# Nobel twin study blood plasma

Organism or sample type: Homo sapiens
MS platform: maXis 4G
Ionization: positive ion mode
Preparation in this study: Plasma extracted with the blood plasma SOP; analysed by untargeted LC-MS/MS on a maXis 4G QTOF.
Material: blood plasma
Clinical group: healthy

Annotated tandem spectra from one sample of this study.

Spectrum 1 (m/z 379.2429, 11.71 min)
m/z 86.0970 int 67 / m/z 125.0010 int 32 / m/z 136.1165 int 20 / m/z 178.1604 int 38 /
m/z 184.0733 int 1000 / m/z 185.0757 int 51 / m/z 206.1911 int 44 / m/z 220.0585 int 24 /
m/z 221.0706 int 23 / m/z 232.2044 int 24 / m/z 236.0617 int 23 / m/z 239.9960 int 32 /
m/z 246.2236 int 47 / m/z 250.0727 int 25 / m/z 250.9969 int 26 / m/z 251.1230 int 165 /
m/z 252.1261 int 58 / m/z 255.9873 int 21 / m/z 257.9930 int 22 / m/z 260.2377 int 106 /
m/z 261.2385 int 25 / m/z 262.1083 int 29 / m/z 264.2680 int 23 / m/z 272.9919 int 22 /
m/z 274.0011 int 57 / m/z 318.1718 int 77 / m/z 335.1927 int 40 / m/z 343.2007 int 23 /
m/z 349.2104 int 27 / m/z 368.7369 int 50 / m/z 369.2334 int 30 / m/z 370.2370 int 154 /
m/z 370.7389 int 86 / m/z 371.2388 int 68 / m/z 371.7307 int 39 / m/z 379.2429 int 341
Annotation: Unassigned.

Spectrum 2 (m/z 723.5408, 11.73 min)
m/z 86.0965 int 134 ion C5H12N+ / m/z 93.0698 int 49 ion C7H9+ / m/z 125.0010 int 58 / m/z 131.0816 int 45 ion C5H11N2O2+ /
m/z 146.9800 int 124 / m/z 147.1178 int 29 ion C11H15+ / m/z 164.9939 int 29 / m/z 184.0729 int 655 /
m/z 185.0705 int 25 / m/z 199.0402 int 25 / m/z 262.2566 int 29 / m/z 266.2870 int 27 /
m/z 327.0772 int 58 / m/z 335.2598 int 80 / m/z 359.2511 int 45 / m/z 360.2590 int 38 /
m/z 364.2594 int 57 / m/z 390.2821 int 71 / m/z 495.2662 int 38 / m/z 500.4826 int 68 ion C34H62NO+ /
m/z 501.4749 int 29 ion C31H62N2NaO+ / m/z 540.4745 int 615 ion C34H63NNaO2+ / m/z 541.4768 int 299 / m/z 542.4752 int 37 /
m/z 551.3237 int 49 / m/z 583.5082 int 38 / m/z 663.4438 int 74 / m/z 664.4667 int 277 ion C36H68NNaO6P+ (loss of C3H9N) /
m/z 665.4694 int 89 / m/z 685.4379 int 169 / m/z 686.4319 int 39 / m/z 703.4410 int 36 /
m/z 704.6400 int 27 / m/z 720.5815 int 88 / m/z 721.5828 int 45 / m/z 723.5406 int 1000 ion C39H77N2NaO6P+ (precursor)
Annotation: Composition C39H77N2NaO6P+; not identified further. Estimated probability 0.94.

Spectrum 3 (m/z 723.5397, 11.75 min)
m/z 86.0956 int 123 ion C5H12N+ / m/z 146.9823 int 221 ion C2H5NaO4P+ / m/z 148.1171 int 45 / m/z 184.0733 int 642 /
m/z 185.0762 int 53 / m/z 187.1482 int 32 ion C14H19+ / m/z 201.1628 int 37 / m/z 262.2488 int 50 /
m/z 329.1239 int 37 ion C12H23N2NaO5P+ / m/z 335.2590 int 122 / m/z 336.2575 int 41 / m/z 359.2592 int 127 /
m/z 360.2644 int 81 ion C17H40NNaO3P+ / m/z 361.2796 int 41 / m/z 364.2635 int 58 ion C25H34NO+ / m/z 390.2831 int 76 /
m/z 439.1997 int 53 / m/z 440.2036 int 39 / m/z 495.2644 int 120 / m/z 500.4810 int 54 ion C32H63NNaO+ /
m/z 540.4733 int 472 / m/z 541.4792 int 224 / m/z 542.4842 int 47 / m/z 551.3364 int 55 /
m/z 582.4952 int 40 / m/z 583.5134 int 78 / m/z 663.4539 int 79 / m/z 664.4591 int 250 /
m/z 665.4752 int 42 / m/z 666.4659 int 38 / m/z 685.4368 int 238 / m/z 686.4410 int 45 /
m/z 720.4799 int 36 / m/z 720.5781 int 82 / m/z 721.5950 int 69 / m/z 723.5427 int 1000 ion C39H77N2NaO6P+ (precursor)
Annotation: Composition C39H77N2NaO6P+; not identified further. Estimated probability 0.94.

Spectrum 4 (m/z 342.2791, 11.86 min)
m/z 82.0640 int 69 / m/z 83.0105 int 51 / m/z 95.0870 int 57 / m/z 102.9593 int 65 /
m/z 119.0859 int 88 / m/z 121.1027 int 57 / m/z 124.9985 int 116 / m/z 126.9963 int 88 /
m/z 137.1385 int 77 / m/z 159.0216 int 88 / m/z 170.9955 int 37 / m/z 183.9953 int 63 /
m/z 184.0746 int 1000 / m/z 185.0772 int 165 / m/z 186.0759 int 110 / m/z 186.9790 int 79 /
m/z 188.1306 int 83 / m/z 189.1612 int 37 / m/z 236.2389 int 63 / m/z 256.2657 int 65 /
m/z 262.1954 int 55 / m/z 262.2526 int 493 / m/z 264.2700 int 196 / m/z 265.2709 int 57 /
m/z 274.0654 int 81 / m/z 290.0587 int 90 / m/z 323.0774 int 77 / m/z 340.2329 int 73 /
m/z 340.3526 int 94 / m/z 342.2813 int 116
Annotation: Unknown.

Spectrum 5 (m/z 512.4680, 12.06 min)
m/z 79.0541 int 15 ion C6H7+ / m/z 85.0283 int 350 ion C4H5O2+ / m/z 86.0317 int 13 / m/z 95.0799 int 18 /
m/z 103.0432 int 19 / m/z 104.1108 int 35 / m/z 105.0690 int 18 ion C8H9+ / m/z 107.0851 int 21 ion C8H11+ /
m/z 109.0988 int 19 / m/z 117.0674 int 12 / m/z 129.0785 int 16 / m/z 135.1181 int 25 /
m/z 140.0822 int 15 / m/z 149.1303 int 12 / m/z 184.0782 int 15 / m/z 217.1514 int 13 /
m/z 221.0831 int 11 / m/z 232.1364 int 17 / m/z 239.2450 int 29 / m/z 263.2046 int 16 /
m/z 267.1552 int 12 / m/z 279.1425 int 14 / m/z 285.0904 int 16 / m/z 301.1978 int 12 /
m/z 320.0317 int 15 / m/z 320.3000 int 20 / m/z 327.2274 int 14 / m/z 438.7333 int 18 /
m/z 453.3959 int 90 / m/z 454.4022 int 24 / m/z 464.3818 int 12 / m/z 471.1856 int 18 /
m/z 510.3495 int 25 / m/z 510.3935 int 28 / m/z 510.4519 int 25 / m/z 512.4670 int 1000 ion C31H62NO4+ (precursor)
Annotation: Composition C31H62NO4+; not identified further. Estimated probability 0.93.

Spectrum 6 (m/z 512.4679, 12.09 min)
m/z 85.0277 int 360 ion C4H5O2+ / m/z 97.1022 int 13 / m/z 104.1088 int 19 / m/z 125.0081 int 22 /
m/z 125.1313 int 14 / m/z 127.0702 int 26 / m/z 131.0867 int 15 / m/z 144.1011 int 44 ion C7H14NO2+ /
m/z 145.1027 int 15 / m/z 147.0784 int 14 / m/z 151.1023 int 18 / m/z 155.0843 int 20 /
m/z 162.1104 int 18 / m/z 173.1367 int 14 / m/z 199.1110 int 14 / m/z 203.0675 int 16 /
m/z 217.1212 int 18 / m/z 219.0161 int 17 / m/z 223.2043 int 16 / m/z 224.2433 int 14 /
m/z 242.9689 int 18 / m/z 255.1724 int 15 / m/z 261.1271 int 19 / m/z 281.2972 int 15 /
m/z 284.2893 int 19 / m/z 307.1538 int 14 / m/z 307.2019 int 14 / m/z 322.3788 int 17 /
m/z 336.7949 int 20 / m/z 369.3794 int 22 / m/z 448.2603 int 17 / m/z 453.3943 int 62 ion C28H53O4+ (loss of C3H9N) /
m/z 454.4077 int 38 / m/z 509.2847 int 15 / m/z 510.8602 int 18 / m/z 512.4706 int 1000 ion C31H62NO4+ (precursor)
Annotation: Level 3: CAR 24:0 | C31H61NO4 | [M+H]+.

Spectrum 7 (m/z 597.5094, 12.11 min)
m/z 81.0700 int 201 ion C6H9+ / m/z 83.0861 int 157 ion C6H11+ / m/z 93.0693 int 123 ion C7H9+ / m/z 95.0870 int 228 /
m/z 97.1017 int 320 ion C7H13+ / m/z 109.1001 int 190 / m/z 121.1013 int 294 ion C9H13+ / m/z 123.1178 int 221 ion C9H15+ /
m/z 125.0953 int 178 ion C8H13O+ / m/z 139.1121 int 147 ion C9H15O+ / m/z 147.1160 int 140 ion C11H15+ / m/z 151.1138 int 132 /
m/z 171.1075 int 98 / m/z 181.1597 int 112 ion C12H21O+ / m/z 183.1395 int 91 / m/z 185.1178 int 130 ion C10H17O3+ /
m/z 203.1280 int 323 ion C10H19O4+ / m/z 213.1890 int 128 / m/z 247.2411 int 132 / m/z 248.2464 int 193 /
m/z 263.2375 int 249 ion C18H31O+ / m/z 265.2519 int 339 ion C18H33O+ / m/z 266.2593 int 192 / m/z 277.2151 int 91 /
m/z 279.2328 int 307 ion C18H31O2+ / m/z 281.2478 int 410 ion C18H33O2+ / m/z 297.2795 int 492 ion C19H37O2+ / m/z 298.2858 int 464 /
m/z 299.2597 int 287 / m/z 407.3872 int 150 ion C27H51O2+ / m/z 408.3867 int 100 / m/z 561.4890 int 375 ion C36H65O4+ (loss of 2 H2O) /
m/z 562.4959 int 352 ion C36H66O4+• / m/z 579.4987 int 1000 ion C36H67O5+ (loss of H2O) / m/z 580.5035 int 404 / m/z 581.5045 int 118
Annotation: Composition C36H69O6+; not identified further. Estimated probability 0.98.

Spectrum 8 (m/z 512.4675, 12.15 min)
m/z 83.0493 int 18 ion C5H7O+ / m/z 85.0280 int 348 ion C4H5O2+ / m/z 86.0324 int 32 / m/z 97.1055 int 13 /
m/z 111.1144 int 12 / m/z 131.0682 int 14 / m/z 137.1382 int 19 / m/z 144.1029 int 41 ion C7H14NO2+ /
m/z 145.0971 int 15 / m/z 163.0698 int 13 / m/z 165.1701 int 17 / m/z 166.0854 int 12 /
m/z 167.0939 int 20 / m/z 184.0770 int 18 / m/z 185.0106 int 12 / m/z 207.1351 int 14 /
m/z 209.0807 int 14 / m/z 215.1105 int 12 / m/z 221.2318 int 15 / m/z 254.1561 int 23 /
m/z 264.9833 int 12 / m/z 267.1804 int 16 / m/z 277.2477 int 12 / m/z 280.2269 int 14 /
m/z 353.1228 int 12 / m/z 397.2214 int 12 / m/z 403.4037 int 14 / m/z 410.1847 int 13 /
m/z 423.7671 int 15 / m/z 440.1138 int 16 / m/z 441.3883 int 13 / m/z 453.3918 int 18 /
m/z 509.2000 int 12 / m/z 509.3159 int 60 / m/z 510.3224 int 48 / m/z 512.4659 int 1000 ion C31H62NO4+ (precursor)
Annotation: Fragments are those of a acylcarnitine. Mass fits CAR 24:0, C31H61NO4, as [M+H]+. The spectrum gives chain length, not branching or attachment site.

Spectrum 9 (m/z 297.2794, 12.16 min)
m/z 81.0703 int 414 ion C6H9+ / m/z 81.9713 int 88 / m/z 83.0858 int 99 ion C6H11+ / m/z 85.0996 int 279 /
m/z 93.0700 int 230 ion C7H9+ / m/z 95.0848 int 208 ion C7H11+ / m/z 97.0639 int 135 ion C6H9O+ / m/z 97.1010 int 448 ion C7H13+ /
m/z 109.1009 int 324 ion C8H13+ / m/z 111.0774 int 238 / m/z 111.1150 int 296 / m/z 112.1219 int 112 /
m/z 121.0995 int 326 / m/z 123.1156 int 361 / m/z 135.1203 int 414 / m/z 137.1315 int 144 /
m/z 139.1115 int 288 ion C9H15O+ / m/z 141.1264 int 120 / m/z 143.1062 int 157 ion C8H15O2+ / m/z 149.1319 int 292 ion C11H17+ /
m/z 151.1443 int 88 / m/z 153.1259 int 116 / m/z 153.1618 int 150 / m/z 163.1489 int 204 ion C12H19+ /
m/z 164.1537 int 109 / m/z 177.1635 int 371 / m/z 181.1626 int 97 / m/z 195.1749 int 127 ion C13H23O+ /
m/z 199.1683 int 137 / m/z 223.2469 int 193 / m/z 247.2429 int 1000 ion C18H31+ (loss of CH6O2) / m/z 248.2498 int 187 /
m/z 253.2519 int 97 ion C17H33O+ (loss of C2H4O) / m/z 265.2505 int 781 / m/z 266.2606 int 320 / m/z 297.2769 int 234 ion C19H37O2+ (precursor)
Annotation: Composition C19H37O2+; not identified further. Likely class: Fatty Acyls. Estimated probability 0.99.

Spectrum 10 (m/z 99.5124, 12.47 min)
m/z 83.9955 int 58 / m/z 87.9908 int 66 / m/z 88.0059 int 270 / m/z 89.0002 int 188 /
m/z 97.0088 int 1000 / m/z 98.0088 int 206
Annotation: Not annotated.

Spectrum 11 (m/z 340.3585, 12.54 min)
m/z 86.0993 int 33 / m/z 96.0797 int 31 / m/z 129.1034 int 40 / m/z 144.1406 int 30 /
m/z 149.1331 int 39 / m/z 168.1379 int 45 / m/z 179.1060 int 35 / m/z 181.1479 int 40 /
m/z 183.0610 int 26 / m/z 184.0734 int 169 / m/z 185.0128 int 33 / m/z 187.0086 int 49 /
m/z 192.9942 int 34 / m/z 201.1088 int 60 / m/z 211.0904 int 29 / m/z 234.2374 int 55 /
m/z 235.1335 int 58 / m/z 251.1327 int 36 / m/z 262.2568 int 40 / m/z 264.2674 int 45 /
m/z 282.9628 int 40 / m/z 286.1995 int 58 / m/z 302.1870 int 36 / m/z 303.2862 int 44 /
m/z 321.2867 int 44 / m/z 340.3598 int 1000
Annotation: No annotation.

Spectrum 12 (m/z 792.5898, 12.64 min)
m/z 86.0960 int 31 / m/z 125.0001 int 66 ion C2H6O4P+ / m/z 184.0737 int 1000 ion C5H15NO4P+ / m/z 185.0765 int 121 /
m/z 186.0781 int 38 / m/z 778.5867 int 10 / m/z 788.6101 int 145 / m/z 789.6185 int 75 /
m/z 790.6216 int 20 / m/z 792.5891 int 88 ion C46H83NO7P+ (precursor)
Annotation: Lipid: PC O-38:6 (C46H82NO7P, [M+H]+).

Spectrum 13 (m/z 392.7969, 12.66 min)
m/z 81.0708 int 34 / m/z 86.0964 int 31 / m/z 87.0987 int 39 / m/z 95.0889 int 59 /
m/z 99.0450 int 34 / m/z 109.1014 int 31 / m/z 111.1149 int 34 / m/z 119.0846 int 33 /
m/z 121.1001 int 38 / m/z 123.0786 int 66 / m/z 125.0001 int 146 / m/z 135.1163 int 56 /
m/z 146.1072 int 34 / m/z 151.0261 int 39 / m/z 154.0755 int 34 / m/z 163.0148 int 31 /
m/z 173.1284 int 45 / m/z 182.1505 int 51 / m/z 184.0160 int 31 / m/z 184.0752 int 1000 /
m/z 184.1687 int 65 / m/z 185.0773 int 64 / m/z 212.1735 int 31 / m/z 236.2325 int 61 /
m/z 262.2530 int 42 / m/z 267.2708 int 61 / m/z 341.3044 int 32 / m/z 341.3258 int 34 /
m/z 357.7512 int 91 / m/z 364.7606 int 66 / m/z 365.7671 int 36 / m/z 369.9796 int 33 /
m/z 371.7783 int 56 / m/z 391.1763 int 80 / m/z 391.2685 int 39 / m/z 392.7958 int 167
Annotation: Not annotated.

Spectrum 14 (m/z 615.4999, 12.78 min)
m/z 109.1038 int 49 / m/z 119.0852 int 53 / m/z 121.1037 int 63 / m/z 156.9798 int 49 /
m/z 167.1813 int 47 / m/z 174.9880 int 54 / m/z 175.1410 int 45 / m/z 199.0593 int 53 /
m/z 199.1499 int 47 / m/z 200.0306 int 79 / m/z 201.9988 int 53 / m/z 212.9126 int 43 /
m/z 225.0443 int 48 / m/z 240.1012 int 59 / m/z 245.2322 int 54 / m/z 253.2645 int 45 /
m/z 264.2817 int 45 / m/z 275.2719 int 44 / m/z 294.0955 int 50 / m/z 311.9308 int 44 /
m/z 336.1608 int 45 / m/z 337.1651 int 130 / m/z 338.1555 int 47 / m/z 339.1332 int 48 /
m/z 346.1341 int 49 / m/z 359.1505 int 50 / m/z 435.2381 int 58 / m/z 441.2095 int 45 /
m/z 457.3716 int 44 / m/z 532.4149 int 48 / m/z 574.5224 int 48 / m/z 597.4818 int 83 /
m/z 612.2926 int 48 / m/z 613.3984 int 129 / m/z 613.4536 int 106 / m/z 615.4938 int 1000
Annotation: Not annotated.

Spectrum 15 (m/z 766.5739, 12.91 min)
m/z 86.0971 int 33 / m/z 95.0859 int 10 / m/z 105.0716 int 16 / m/z 117.0680 int 10 /
m/z 124.9990 int 44 ion C2H6O4P+ / m/z 131.0844 int 19 / m/z 184.0734 int 1000 ion C5H15NO4P+ / m/z 185.0784 int 53 /
m/z 186.0759 int 21 / m/z 243.2097 int 12 / m/z 267.2115 int 11 / m/z 313.2723 int 12 /
m/z 359.2590 int 77 ion C23H35O3+ / m/z 392.2906 int 30 / m/z 609.5299 int 34 / m/z 610.5344 int 16 /
m/z 623.5029 int 123 / m/z 624.5062 int 69 / m/z 625.5128 int 21 / m/z 750.5479 int 44 /
m/z 751.5411 int 22 / m/z 762.5969 int 20 / m/z 763.5103 int 12 / m/z 763.6210 int 15 /
m/z 764.5172 int 23 / m/z 764.5358 int 23 / m/z 766.5753 int 218 ion C44H81NO7P+ (precursor)
Annotation: Level 3: PC O-36:5 | C44H80NO7P | [M+H]+. Sum composition; the individual chains are not resolved.

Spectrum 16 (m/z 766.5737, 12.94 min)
m/z 79.0547 int 15 / m/z 81.0700 int 24 / m/z 85.1014 int 18 / m/z 86.0956 int 34 /
m/z 91.0531 int 12 / m/z 95.0859 int 29 / m/z 101.0716 int 15 / m/z 117.0702 int 18 /
m/z 124.9999 int 60 ion C2H6O4P+ / m/z 131.0866 int 22 / m/z 147.1168 int 11 / m/z 184.0737 int 1000 ion C5H15NO4P+ /
m/z 185.0767 int 62 / m/z 186.0812 int 27 / m/z 201.1628 int 12 / m/z 243.2130 int 12 /
m/z 267.2077 int 11 / m/z 354.2771 int 12 / m/z 359.2607 int 64 / m/z 385.2706 int 10 /
m/z 392.2957 int 43 ion C27H38NO+ / m/z 393.2991 int 12 / m/z 526.3275 int 14 / m/z 609.5212 int 36 /
m/z 611.5385 int 10 / m/z 623.5039 int 249 ion C41H67O4+ / m/z 624.5107 int 101 ion C37H71NO4P+ / m/z 625.5126 int 27 /
m/z 750.5494 int 37 / m/z 751.5405 int 24 / m/z 752.5510 int 13 / m/z 762.6016 int 23 /
m/z 763.5866 int 17 / m/z 764.5287 int 57 / m/z 766.5757 int 169 ion C44H81NO7P+ (precursor)
Annotation: [M+H]+ of PC O-36:5, C44H80NO7P (rule-based lipid annotation).

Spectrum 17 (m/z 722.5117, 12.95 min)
m/z 86.0955 int 114 / m/z 119.0862 int 119 ion C9H11+ / m/z 121.1028 int 53 / m/z 125.0025 int 132 /
m/z 131.0863 int 108 ion C10H11+ / m/z 146.9813 int 116 / m/z 184.0735 int 1000 ion C5H15NO4P+ / m/z 185.0783 int 133 /
m/z 266.2798 int 49 / m/z 267.2089 int 58 ion C13H32O3P+ / m/z 299.0548 int 58 / m/z 327.0816 int 46 /
m/z 358.4261 int 40 / m/z 359.2594 int 654 ion C23H35O3+ / m/z 360.2625 int 163 / m/z 361.2630 int 80 /
m/z 364.2592 int 218 / m/z 365.2565 int 44 / m/z 365.2830 int 40 / m/z 429.0838 int 47 /
m/z 438.3008 int 49 / m/z 482.2599 int 65 / m/z 520.5186 int 44 / m/z 542.4908 int 418 /
m/z 543.4940 int 95 / m/z 551.3220 int 51 / m/z 581.4958 int 168 / m/z 582.5024 int 90 ion C35H69NO3P+ /
m/z 591.3782 int 39 / m/z 663.4512 int 112 / m/z 664.4697 int 63 ion C38H67NO6P+ (loss of C3H6O) / m/z 666.4855 int 148 ion C38H69NO6P+ (loss of C3H4O) /
m/z 685.4368 int 82 / m/z 719.4856 int 64 / m/z 719.5820 int 67 / m/z 720.5802 int 165
Annotation: Composition C41H73NO7P+; not identified further. Likely class: Glycerophospholipids. Estimated probability 0.99.

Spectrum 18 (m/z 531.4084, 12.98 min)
m/z 83.0853 int 77 ion C6H11+ / m/z 85.1010 int 127 ion C6H13+ / m/z 97.1022 int 115 ion C7H13+ / m/z 99.1155 int 27 /
m/z 101.0688 int 44 / m/z 105.0002 int 1000 ion C3H5O2S+ / m/z 106.0036 int 72 / m/z 106.9958 int 46 /
m/z 107.0154 int 32 / m/z 111.1164 int 141 ion C8H15+ / m/z 123.0105 int 195 ion C3H7O3S+ / m/z 123.0838 int 21 /
m/z 125.0096 int 33 / m/z 127.1467 int 25 / m/z 167.1792 int 81 ion C12H23+ / m/z 169.1953 int 74 ion C12H25+ /
m/z 177.0206 int 35 / m/z 185.1929 int 27 / m/z 217.1957 int 21 / m/z 247.0902 int 22 /
m/z 273.1863 int 153 / m/z 274.1626 int 23 / m/z 275.2015 int 24 / m/z 283.0335 int 22 /
m/z 291.2027 int 138 / m/z 293.1905 int 45 / m/z 339.1703 int 24 / m/z 343.1841 int 22 /
m/z 345.2117 int 398 / m/z 346.2149 int 71 / m/z 347.2091 int 33 / m/z 350.1140 int 20 /
m/z 363.2216 int 39 / m/z 378.7544 int 25 / m/z 513.3991 int 32 / m/z 531.4095 int 632 ion C30H59O5S+ (precursor)
Annotation: CCCCCCCCCCCCOC(=O)CCSCCC(=O)OCCCCCCC(O)CCCCC or a close isomer (C30H58O5S, [M+H]+). Likely class: Carboxylic acids and derivatives. Estimated probability 0.94.
Chance of each structure for C30H58O5S [M+H]+: 21% Didodecyl 3,3'-sulphinylbispropionate, CCCCCCCCCCCCOC(=O)CC[S+]([O-])CCC(=O)OCCCCCCCCCCCC | 12% CCCCCCCCCCCCOC(=O)CCSCCC(=O)OCCCCCCC(O)CCCCC | 67% not listed
